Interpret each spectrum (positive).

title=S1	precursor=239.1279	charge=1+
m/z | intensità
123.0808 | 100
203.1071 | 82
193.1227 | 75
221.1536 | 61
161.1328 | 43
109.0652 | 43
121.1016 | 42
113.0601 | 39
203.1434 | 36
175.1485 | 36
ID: Fragments: 203.1071 C13H15O2+, 123.0808 C8H11O+. Ion formula C13H19O4+; adduct and structure open. Confidence 1.00. tR 732 s.

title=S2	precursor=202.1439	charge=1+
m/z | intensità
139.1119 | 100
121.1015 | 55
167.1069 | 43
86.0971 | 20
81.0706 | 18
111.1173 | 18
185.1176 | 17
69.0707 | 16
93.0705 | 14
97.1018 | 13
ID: Fragment formulas: 167.1069 C10H15O2+, 139.1119 C9H15O+, 121.1015 C9H13+. Ion formula C10H20NO3+; adduct and structure open. Confidence 1.00. tR 734 s.

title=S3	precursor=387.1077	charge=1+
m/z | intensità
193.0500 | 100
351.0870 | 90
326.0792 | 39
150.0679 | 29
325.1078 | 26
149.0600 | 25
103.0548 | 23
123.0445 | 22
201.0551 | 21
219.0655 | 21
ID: Fragment formulas: 351.0870 C20H15O6+, 325.1078 C19H17O5+, 193.0500 C10H9O4+, 149.0600 C9H9O2+. Likely formula C20H18O8 ([M+H]+, ion C20H19O8+). Confidence 0.96. tR 736 s.
Ranked candidates for C20H18O8 [M+H]+: DCA-CC, COc1cc(C2Oc3c(OC)cc(C=CC(=O)O)cc3C2C(=O)O)ccc1O, p=0.09; COc1cc(C=CC(=O)O)ccc1Oc1cc(C=CC(=O)O)cc(OC)c1O, p=0.04; something else, p=0.87

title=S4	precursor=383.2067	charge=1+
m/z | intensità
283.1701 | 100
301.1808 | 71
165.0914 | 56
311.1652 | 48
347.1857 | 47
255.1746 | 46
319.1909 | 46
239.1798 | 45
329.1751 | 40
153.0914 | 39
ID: Likely formula C20H30O7 ([M+H]+, ion C20H31O7+). Confidence 0.87. tR 737 s.

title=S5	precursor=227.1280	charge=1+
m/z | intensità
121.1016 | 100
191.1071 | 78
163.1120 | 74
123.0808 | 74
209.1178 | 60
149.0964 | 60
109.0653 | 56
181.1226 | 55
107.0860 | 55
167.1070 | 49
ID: Ion formula C12H19O4+; adduct and structure open. Confidence 1.00. tR 736 s.

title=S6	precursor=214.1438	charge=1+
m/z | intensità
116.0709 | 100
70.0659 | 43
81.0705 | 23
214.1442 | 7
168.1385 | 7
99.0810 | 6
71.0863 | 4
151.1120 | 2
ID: Likely formula C11H19NO3 ([M+H]+, ion C11H20NO3+). Class: Carboxylic acids and derivatives. Confidence 0.98. tR 738 s.
Ranked candidates for C11H19NO3 [M+H]+: 1-(4-methylpentanoyl)pyrrolidine-2-carboxylic acid, CC(C)CCC(=O)N1CCCC1C(=O)O (in silico), p=0.11; 1-hexanoylpyrrolidine-2-carboxylic acid, CCCCCC(=O)N1CCCC1C(=O)O, p=0.08; something else, p=0.81

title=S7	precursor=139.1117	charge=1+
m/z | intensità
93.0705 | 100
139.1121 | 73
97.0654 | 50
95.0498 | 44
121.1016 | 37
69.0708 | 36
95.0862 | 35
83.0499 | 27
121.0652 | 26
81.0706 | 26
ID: Assigned ions: 97.0654 C6H9O+, 95.0498 C6H7O+, 93.0705 C7H9+. Ion formula C9H15O+; adduct and structure open. Confidence 1.00. tR 737 s.

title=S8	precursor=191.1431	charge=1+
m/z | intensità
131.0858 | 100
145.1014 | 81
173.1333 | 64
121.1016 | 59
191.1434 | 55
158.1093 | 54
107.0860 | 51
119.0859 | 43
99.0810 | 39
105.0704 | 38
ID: Ion formula C13H19O+; adduct and structure open. Confidence 1.00. tR 736 s.

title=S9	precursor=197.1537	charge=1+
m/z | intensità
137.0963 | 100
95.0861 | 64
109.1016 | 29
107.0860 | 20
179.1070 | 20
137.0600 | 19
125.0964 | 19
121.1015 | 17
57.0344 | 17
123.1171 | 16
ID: Likely formula C12H20O2 ([M+H]+, ion C12H21O2+). Confidence 0.74. tR 734 s.

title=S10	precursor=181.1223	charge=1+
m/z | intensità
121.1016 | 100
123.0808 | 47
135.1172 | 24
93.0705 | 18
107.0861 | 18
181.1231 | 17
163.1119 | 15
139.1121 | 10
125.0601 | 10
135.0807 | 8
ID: Fragment formulas: 163.1119 C11H15O+, 135.1172 C10H15+, 123.0808 C8H11O+, 121.1016 C9H13+, 107.0861 C8H11+, 93.0705 C7H9+. Ion formula C11H17O2+; adduct and structure open. Confidence 1.00. tR 733 s.

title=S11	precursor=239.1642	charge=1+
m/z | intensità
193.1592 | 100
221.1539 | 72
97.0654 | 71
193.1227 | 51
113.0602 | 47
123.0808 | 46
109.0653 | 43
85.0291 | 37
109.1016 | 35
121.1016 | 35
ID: Ion formula C14H23O3+; adduct and structure open. Confidence 1.00. tR 737 s.

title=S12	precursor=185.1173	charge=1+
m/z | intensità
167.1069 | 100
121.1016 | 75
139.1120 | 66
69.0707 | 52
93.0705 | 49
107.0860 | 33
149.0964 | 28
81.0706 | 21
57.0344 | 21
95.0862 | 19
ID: Ion formula C10H17O3+; adduct and structure open. Confidence 0.99. tR 737 s.

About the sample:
Source given for the study: C57BL/6
MS platform: Q-Exactive
Study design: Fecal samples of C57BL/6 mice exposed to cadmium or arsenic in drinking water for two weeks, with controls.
Run details: method: nanoLC Q-Exactive positive DDA
Data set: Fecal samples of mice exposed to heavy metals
